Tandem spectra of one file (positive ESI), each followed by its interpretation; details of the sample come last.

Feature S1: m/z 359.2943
67.055 166 C5H7+
81.070 705 C6H9+
93.070 314 C7H9+
95.086 822 C7H11+
107.086 463 C8H11+
109.101 502 C8H13+
121.101 661 C9H13+
123.117 202 C9H15+
135.117 981 C10H15+
147.117 180 C11H15+
149.132 699 C11H17+
163.148 333 C12H19+
177.127 168 C12H17O+
177.164 200 C13H21+
181.122 163 C11H17O2+
195.138 304 C12H19O2+
249.184 178 C16H25O2+
359.294 999 C24H39O2+ precursor
Interpretation: [M+H-H2O]+ of Lithocholic acid (C24H40O3); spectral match. C(=O)(O)CCC(C)C1CCC2C3CCC4CC(O)CCC4(C)C3CCC12C. Retention time: 395 s.

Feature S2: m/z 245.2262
67.055 94 C5H7+
81.070 169 C6H9+
91.055 114 C7H7+
93.070 93 C7H9+
95.086 147 C7H11+
105.070 129 C8H9+
109.101 135 C8H13+
119.086 263 C9H11+
121.101 146 C9H13+
133.101 272 C10H13+
135.117 121 C10H15+
147.117 296 C11H15+ (loss of C7H14)
149.132 120 C11H17+ (loss of C7H12)
161.132 237 C12H17+ (loss of C6H12)
163.148 146 C12H19+ (loss of C6H10)
175.148 165 C13H19+ (loss of C5H10)
189.164 133 C14H21+ (loss of C4H8)
245.226 999 C18H29+ precursor
Interpretation: The ion is C18H29+. Estimated probability 1.00. Retention time: 389 s.

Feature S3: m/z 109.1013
55.055 89 C4H7+ (loss of C4H6)
67.055 999 C5H7+ (loss of C3H6)
67.935 81
79.055 48 C6H7+ (loss of C2H6)
81.070 296 C6H9+ (loss of C2H4)
86.007 67
87.005 545
96.010 87
107.086 40
109.101 850 C8H13+ precursor
Interpretation: The ion is C8H13+. Estimated probability 1.00. Retention time: 404 s.

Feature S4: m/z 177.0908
58.066 18
83.013 21 C4H3O2+ (loss of C7H10)
88.022 11
91.054 23 C7H7+ (loss of C4H6O2)
97.029 21 C5H5O2+ (loss of C6H8)
107.086 22 C8H11+ (loss of C3H2O2)
109.065 19 C7H9O+ (loss of C4H4O)
109.101 15
119.049 44 C8H7O+ (loss of C3H6O)
121.065 113 C8H9O+ (loss of C3H4O)
121.101 23 C9H13+ (loss of C2O2)
131.085 35 C10H11+ (loss of CH2O2)
149.096 169 C10H13O+ (loss of CO)
150.100 13
151.953 11
159.080 40 C11H11O+ (loss of H2O)
162.068 30 C10H10O2+•
177.091 999 C11H13O2+ precursor
Interpretation: The ion is C11H13O2+. Estimated probability 1.00. Retention time: 388 s.

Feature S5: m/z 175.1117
81.070 77 C6H9+ (loss of C6H6O)
85.943 30
93.070 66 C7H9+ (loss of C5H6O)
101.900 34
105.070 67 C8H9+ (loss of C4H6O)
107.085 47 C8H11+ (loss of C4H4O)
116.876 35
119.086 128 C9H11+ (loss of C3H4O)
133.101 80 C10H13+ (loss of C2H2O)
147.117 121 C11H15+ (loss of CO)
151.939 55
160.089 104 C11H12O+•
175.111 999 C12H15O+ precursor
Interpretation: The ion is C12H15O+. Estimated probability 0.99. Retention time: 365 s.

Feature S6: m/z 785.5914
81.070 47 C6H9+
95.086 41 C7H11+
135.117 75 C10H15+
147.117 49 C11H15+
149.132 50 C11H17+
161.133 47 C12H17+
175.148 48 C13H19+
189.163 44 C14H21+
195.138 49 C12H19O2+
215.179 76 C16H23+
221.153 59 C14H21O2+
243.211 46 C18H27+
247.169 54 C16H23O2+
321.257 59 C24H33+
339.268 130 C24H35O+
357.278 999 C24H37O2+
358.282 112
Interpretation: The ion is C48H81O8+. Estimated probability 1.00. Retention time: 345 s.
Ranked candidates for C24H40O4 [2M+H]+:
- Deoxycholic acid, CC(CCC(=O)O)C1CCC2C3CCC4CC(O)CCC4(C)C3CC(O)C12C: 30%
- ChenoDeoxyCholic acid, CC(CCC(=O)O)C1CCC2C3C(O)CC4CC(O)CCC4(C)C3CCC12C: 13%
- Hyodeoxycholic acid, CC(CCC(=O)O)C1CCC2C3CC(O)C4CC(O)CCC4(C)C3CCC12C: 5%
- CC(CCC(=O)O)C1CCC2C3CCC4CC(O)CCC4(C)C3C(O)CC12C: 4%
- 1beta,3alpha-Dihydroxy-5beta-cholan-24-oic Acid, CC(CCC(=O)O)C1CCC2C3CCC4CC(O)CC(O)C4(C)C3CCC12C: 3%
- not listed: 45%

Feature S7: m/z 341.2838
81.071 144 C6H9+
85.065 84 C5H9O+
95.086 240 C7H11+
109.102 140 C8H13+
121.101 103 C9H13+
135.116 104 C10H15+
145.101 125 C11H13+
147.117 126 C11H15+
149.132 142 C11H17+
159.117 162 C12H15+
161.133 189 C12H17+
187.148 119 C14H19+
189.164 120 C14H21+
199.148 103 C15H19+
213.164 210 C16H21+
241.195 92 C18H25+
323.273 811 C24H35+ (loss of H2O)
341.284 999 C24H37O+ precursor
Interpretation: The ion is C24H37O+. Estimated probability 1.00. Retention time: 394 s.
Ranked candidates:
- CC(CCC=O)C1CCC2C3CCC4CC(O)CCC4(C)C3=CCC12C as [M+H-H2O]+: 4%
- CC(=O)CCCC1CCC2C3CC=C4CC(O)CCC4(C)C3CCC12C as [M+H-H2O]+: 3%
- Lithocholic acid, CC(CCC(=O)O)C1CCC2C3CCC4CC(O)CCC4(C)C3CCC12C as [M+H-2H2O]+: 3%
- not listed: 90%

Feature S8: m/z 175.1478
67.055 31 C5H7+
69.071 20 C5H9+
79.055 22 C6H7+ (loss of C7H12)
81.070 244 C6H9+ (loss of C7H10)
91.055 93 C7H7+ (loss of C6H12)
93.070 151 C7H9+ (loss of C6H10)
95.086 154 C7H11+ (loss of C6H8)
105.070 226 C8H9+ (loss of C5H10)
107.086 60 C8H11+ (loss of C5H8)
109.101 25 C8H13+ (loss of C5H6)
119.086 281 C9H11+ (loss of C4H8)
131.086 17 C10H11+ (loss of C3H8)
132.089 13
133.101 312 C10H13+ (loss of C3H6)
134.105 19
147.117 222 C11H15+ (loss of C2H4)
157.101 22
175.148 999 C13H19+ precursor
Interpretation: The ion is C13H19+. Estimated probability 1.00. Retention time: 347 s.

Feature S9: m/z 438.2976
84.081 120 C5H10N+
155.010 63 C3H8O5P+
266.284 999 C18H36N+
267.287 105
284.295 460 C18H38NO+
420.286 148
438.297 222 C21H45NO6P+ precursor
Interpretation: C21H44NO6P, seen as [M+H]+: LPE O-16:1. Retention time: 382 s.

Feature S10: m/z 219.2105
67.055 190 C5H7+
69.070 138 C5H9+
79.055 90 C6H7+
81.070 271 C6H9+
83.086 131 C6H11+
93.070 431 C7H9+
95.086 256 C7H11+
107.086 415 C8H11+
109.101 135 C8H13+
121.101 536 C9H13+ (loss of C7H14)
123.117 102 C9H15+ (loss of C7H12)
135.117 550 C10H15+ (loss of C6H12)
149.132 506 C11H17+ (loss of C5H10)
163.149 316 C12H19+ (loss of C4H8)
172.952 111
177.164 103 C13H21+ (loss of C3H6)
201.163 88
219.211 999 C16H27+ precursor
Interpretation: The ion is C16H27+. Estimated probability 1.00. Retention time: 369 s.

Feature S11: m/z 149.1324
55.055 34 C4H7+ (loss of C7H10)
65.039 28 C5H5+ (loss of C6H12)
67.055 100 C5H7+ (loss of C6H10)
67.936 79
69.071 58 C5H9+ (loss of C6H8)
79.055 172 C6H7+ (loss of C5H10)
81.070 410 C6H9+ (loss of C5H8)
93.070 589 C7H9+ (loss of C4H8)
94.074 35
105.070 58 C8H9+ (loss of C3H8)
107.086 501 C8H11+ (loss of C3H6)
121.028 118
121.101 275 C9H13+ (loss of C2H4)
123.080 29
126.972 39
140.950 32
144.983 40
149.132 999 C11H17+ precursor
Interpretation: The ion is C11H17+. Estimated probability 1.00. Retention time: 395 s.

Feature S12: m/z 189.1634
67.055 23 C5H7+
69.070 12 C5H9+
79.055 27 C6H7+
81.070 190 C6H9+
91.055 41 C7H7+ (loss of C7H14)
93.070 136 C7H9+ (loss of C7H12)
95.086 272 C7H11+ (loss of C7H10)
105.070 106 C8H9+ (loss of C6H12)
107.086 181 C8H11+ (loss of C6H10)
109.101 85 C8H13+ (loss of C6H8)
119.086 117 C9H11+ (loss of C5H10)
121.101 36 C9H13+ (loss of C5H8)
133.101 273 C10H13+ (loss of C4H8)
145.101 20 C11H13+ (loss of C3H8)
147.117 135 C11H15+ (loss of C3H6)
161.132 109 C12H17+ (loss of C2H4)
171.117 23
189.164 999 C14H21+ precursor
Interpretation: The ion is C14H21+. Estimated probability 1.00. Retention time: 345 s.

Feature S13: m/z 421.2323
92.931 20
141.089 41 C6H14NaO2+
146.982 434 C2H5NaO4P+
187.916 22
203.044 61 C6H13NaO4P+
221.055 123 C6H15NaO5P+
252.032 26
321.143 284 C12H27NaO6P+
370.653 21
421.232 999 C18H39NaO7P+ precursor
Interpretation: Likely formula C18H39O7P ([M+Na]+, ion C18H39NaO7P+). Class: Organic phosphoric acids and derivatives. Estimated probability 1.00. Retention time: 393 s.
Ranked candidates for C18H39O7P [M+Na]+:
- Tri(butoxyethyl)phosphate, CCCCOCCOP(=O)(OCCOCCCC)OCCOCCCC: 17%
- not listed: 83%

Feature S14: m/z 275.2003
81.070 221 C6H9+
93.070 171 C7H9+
95.086 264 C7H11+
105.070 173 C8H9+
107.086 219 C8H11+
109.101 215 C8H13+
119.086 217 C9H11+
121.101 188 C9H13+
133.101 304 C10H13+
135.117 172 C10H15+
145.101 104 C11H13+
147.117 294 C11H15+
161.132 278 C12H17+
179.107 118 C11H15O2+ (loss of C7H12)
215.180 145 C16H23+ (loss of C2H4O2)
239.179 130 C18H23+ (loss of 2 H2O)
257.190 210 C18H25O+ (loss of H2O)
275.200 999 C18H27O2+ precursor
Interpretation: The ion is C18H27O2+. Estimated probability 1.00. Retention time: 343 s.

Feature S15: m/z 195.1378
55.055 41 C4H7+
79.055 64 C6H7+
81.070 606 C6H9+
93.070 276 C7H9+
95.086 167 C7H11+
101.060 52 C5H9O2+ (loss of C7H10)
107.086 193 C8H11+ (loss of C4H8O2)
121.101 82 C9H13+ (loss of C3H6O2)
133.101 114 C10H13+ (loss of C2H6O2)
135.044 111
135.117 999 C10H15+ (loss of C2H4O2)
136.120 56
149.132 141 C11H17+ (loss of CH2O2)
159.117 138 C12H15+ (loss of 2 H2O)
177.127 321 C12H17O+ (loss of H2O)
195.138 166 C12H19O2+ precursor
Interpretation: The ion is C12H19O2+. Estimated probability 1.00. Retention time: 344 s.

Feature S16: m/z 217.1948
81.070 158 C6H9+
83.086 54 C6H11+
91.055 46 C7H7+
93.070 106 C7H9+
95.086 239 C7H11+
105.070 61 C8H9+
107.086 200 C8H11+
109.102 202 C8H13+
119.085 54 C9H11+ (loss of C7H14)
121.101 356 C9H13+ (loss of C7H12)
123.117 70 C9H15+ (loss of C7H10)
133.101 74 C10H13+ (loss of C6H12)
135.117 271 C10H15+ (loss of C6H10)
147.117 161 C11H15+ (loss of C5H10)
149.132 63 C11H17+ (loss of C5H8)
161.132 244 C12H17+ (loss of C4H8)
175.148 79 C13H19+ (loss of C3H6)
217.195 999 C16H25+ precursor
Interpretation: The ion is C16H25+. Estimated probability 1.00. Retention time: 403 s.

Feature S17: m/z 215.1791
81.070 57 C6H9+
91.054 19 C7H7+
93.070 55 C7H9+
95.086 89 C7H11+
105.070 93 C8H9+
107.086 98 C8H11+
109.101 41 C8H13+
119.086 109 C9H11+ (loss of C7H12)
121.101 99 C9H13+ (loss of C7H10)
131.085 42 C10H11+ (loss of C6H12)
133.101 129 C10H13+ (loss of C6H10)
135.117 30 C10H15+ (loss of C6H8)
145.101 98 C11H13+ (loss of C5H10)
147.117 40 C11H15+ (loss of C5H8)
159.117 137 C12H15+ (loss of C4H8)
173.132 75 C13H17+ (loss of C3H6)
187.149 28 C14H19+ (loss of C2H4)
215.179 999 C16H23+ precursor
Interpretation: The ion is C16H23+. Estimated probability 1.00. Retention time: 347 s.

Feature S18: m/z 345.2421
81.070 124 C6H9+
95.086 81 C7H11+
109.102 60 C8H13+
121.102 47 C9H13+
123.117 75 C9H15+
137.060 999 C8H9O2+
151.075 60 C9H11O2+
161.096 164 C11H13O+
163.075 306 C10H11O2+
177.091 855 C11H13O2+
178.094 54
189.091 58 C12H13O2+
191.107 408 C12H15O2+
203.107 98 C13H15O2+
205.122 53 C13H17O2+
217.122 66 C14H17O2+
327.232 48 C22H31O2+ (loss of H2O)
345.243 139 C22H33O3+ precursor
Interpretation: The ion is C22H33O3+. Estimated probability 1.00. Retention time: 388 s.

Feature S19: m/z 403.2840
81.070 108 C6H9+
95.086 102 C7H11+
145.101 259 C11H13+
147.117 665 C11H15+
151.075 999 C9H11O2+
161.132 140 C12H17+
165.128 119 C11H17O+
177.091 203 C11H13O2+
191.107 660 C12H15O2+
205.122 135 C13H17O2+
213.163 208 C16H21+
307.241 113
325.252 920 C23H33O+ (loss of C2H6O3)
326.256 101
335.238 124 C24H31O+ (loss of CH8O3)
353.247 272 C24H33O2+ (loss of CH6O2)
371.258 544 C24H35O3+ (loss of CH4O)
372.262 97
Interpretation: The ion is C25H39O4+. Estimated probability 0.99. Retention time: 390 s.

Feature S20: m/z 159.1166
55.935 37
69.911 19
76.933 30
99.043 19
102.092 33
105.070 37 C8H9+ (loss of C4H6)
117.070 185 C9H9+ (loss of C3H6)
117.960 80
119.085 26 C9H11+ (loss of C3H4)
121.857 21
128.951 51
129.070 26 C10H9+ (loss of C2H6)
131.086 233 C10H11+ (loss of C2H4)
135.945 24
144.093 102 C11H12+•
146.961 22
159.117 999 C12H15+ precursor
Interpretation: The ion is C12H15+. May be an in-source fragment. Estimated probability 1.00. Retention time: 348 s.

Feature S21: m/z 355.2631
81.070 131 C6H9+
93.070 98 C7H9+
105.070 107 C8H9+
107.086 75 C8H11+
121.101 94 C9H13+
131.086 79 C10H11+
133.101 97 C10H13+
145.101 133 C11H13+
147.117 79 C11H15+
159.117 351 C12H15+
161.133 103 C12H17+
173.132 106 C13H17+
185.133 94 C14H17+
187.148 78 C14H19+
199.148 120 C15H19+
213.164 112 C16H21+
337.253 111 C24H33O+ (loss of H2O)
355.263 999 C24H35O2+ precursor
Interpretation: The ion is C24H35O2+. Class: Steroids and steroid derivatives. Estimated probability 1.00. Retention time: 365 s.

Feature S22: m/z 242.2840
57.071 304 C4H9+
71.086 324 C5H11+
85.102 173 C6H13+
152.903 65
200.008 84
242.284 999 C16H36N+ precursor
Interpretation: The ion is C16H36N+. Estimated probability 1.00. Retention time: 387 s.

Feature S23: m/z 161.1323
79.075 71
91.055 158 C7H7+ (loss of C5H10)
93.070 98 C7H9+ (loss of C5H8)
105.070 309 C8H9+ (loss of C4H8)
111.969 122
119.086 343 C9H11+ (loss of C3H6)
133.101 265 C10H13+ (loss of C2H4)
161.132 999 C12H17+ precursor
Interpretation: The ion is C12H17+. Estimated probability 1.00. Retention time: 393 s.

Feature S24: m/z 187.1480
79.055 16 C6H7+
81.070 68 C6H9+
91.055 30 C7H7+ (loss of C7H12)
93.070 66 C7H9+ (loss of C7H10)
95.086 33 C7H11+ (loss of C7H8)
105.070 62 C8H9+ (loss of C6H10)
107.086 60 C8H11+ (loss of C6H8)
117.070 27 C9H9+ (loss of C5H10)
119.086 84 C9H11+ (loss of C5H8)
131.086 292 C10H11+ (loss of C4H8)
133.101 39 C10H13+ (loss of C4H6)
143.086 16 C11H11+ (loss of C3H8)
145.101 349 C11H13+ (loss of C3H6)
146.106 16
159.117 139 C12H15+ (loss of C2H4)
165.128 15
187.148 999 C14H19+ precursor
Interpretation: The ion is C14H19+. Estimated probability 1.00. Retention time: 403 s.

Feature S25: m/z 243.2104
81.070 138 C6H9+
93.070 62 C7H9+
95.086 141 C7H11+
105.070 58 C8H9+
107.086 81 C8H11+
109.101 73 C8H13+
119.086 43 C9H11+
121.101 81 C9H13+
133.101 86 C10H13+
135.117 114 C10H15+
145.101 49 C11H13+ (loss of C7H14)
147.117 144 C11H15+ (loss of C7H12)
149.133 94 C11H17+ (loss of C7H10)
161.132 87 C12H17+ (loss of C6H10)
173.133 71 C13H17+ (loss of C5H10)
187.148 132 C14H19+ (loss of C4H8)
201.164 58 C15H21+ (loss of C3H6)
243.211 999 C18H27+ precursor
Interpretation: The ion is C18H27+. Estimated probability 1.00. Retention time: 343 s.

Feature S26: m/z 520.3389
86.097 195 C5H12N+
104.107 680 C5H14NO+
125.000 65 C2H6O4P+
127.886 41
134.129 49
184.073 999 C5H15NO4P+
225.048 54
434.690 48
457.419 49
503.431 56
520.341 89 C26H51NO7P+ precursor
Interpretation: Lipid: LPC 18:2 (C26H50NO7P, [M+H]+). Double-bond position and branching are not determined. Retention time: 362 s.

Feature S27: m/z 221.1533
69.070 61 C5H9+
81.070 145 C6H9+
93.070 140 C7H9+
95.086 94 C7H11+
105.070 143 C8H9+
107.086 371 C8H11+
119.086 167 C9H11+
121.101 64 C9H13+
133.101 108 C10H13+ (loss of C4H8O2)
159.117 158 C12H15+ (loss of C2H6O2)
161.096 62 C11H13O+ (loss of C3H8O)
161.132 999 C12H17+ (loss of C2H4O2)
165.091 102 C10H13O2+ (loss of C4H8)
175.112 61 C12H15O+ (loss of C2H6O)
175.148 206 C13H19+ (loss of CH2O2)
185.132 146 C14H17+ (loss of 2 H2O)
203.143 339 C14H19O+ (loss of H2O)
221.153 725 C14H21O2+ precursor
Interpretation: The ion is C14H21O2+. Estimated probability 1.00. Retention time: 344 s.

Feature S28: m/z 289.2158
81.070 153 C6H9+
93.071 175 C7H9+
95.086 244 C7H11+
107.086 136 C8H11+
109.101 162 C8H13+
119.085 106 C9H11+
121.101 251 C9H13+
133.101 144 C10H13+
135.117 241 C10H15+
147.117 274 C11H15+
149.132 79 C11H17+
161.132 159 C12H17+
175.148 229 C13H19+
193.123 130 C12H17O2+ (loss of C7H12)
207.137 74 C13H19O2+ (loss of C6H10)
253.193 80
271.205 79 C19H27O+ (loss of H2O)
289.216 999 C19H29O2+ precursor
Interpretation: The ion is C19H29O2+. Estimated probability 1.00. Retention time: 404 s.

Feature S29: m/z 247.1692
55.055 131 C4H7+
81.070 226 C6H9+
95.086 166 C7H11+
101.060 123 C5H9O2+
105.070 214 C8H9+
107.086 202 C8H11+
119.086 362 C9H11+
122.096 130
124.087 457
133.101 382 C10H13+
145.101 169 C11H13+
147.117 191 C11H15+
169.101 129 C13H13+ (loss of C3H10O2)
187.148 551 C14H19+ (loss of C2H4O2)
211.148 300 C16H19+ (loss of 2 H2O)
224.124 358
229.158 215 C16H21O+ (loss of H2O)
247.169 999 C16H23O2+ precursor
Interpretation: The ion is C16H23O2+. May be an in-source fragment. Estimated probability 1.00. Retention time: 347 s.

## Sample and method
Sample origin: Rattus norvegicus
MS platform: Q Exactive
Run details: material: feces; treatment: control diet; extract: methanol-water methanol-water (1:1); strain: Sprague Dawley; time: time point 3; latitude and longitude as deposited: 42.06 N, 87.67 W; method: C18 reverse phase, positive mode, Q Exactive; sleep: ad libitum
Project: ONR Primary - Stool and Plasma
Tags: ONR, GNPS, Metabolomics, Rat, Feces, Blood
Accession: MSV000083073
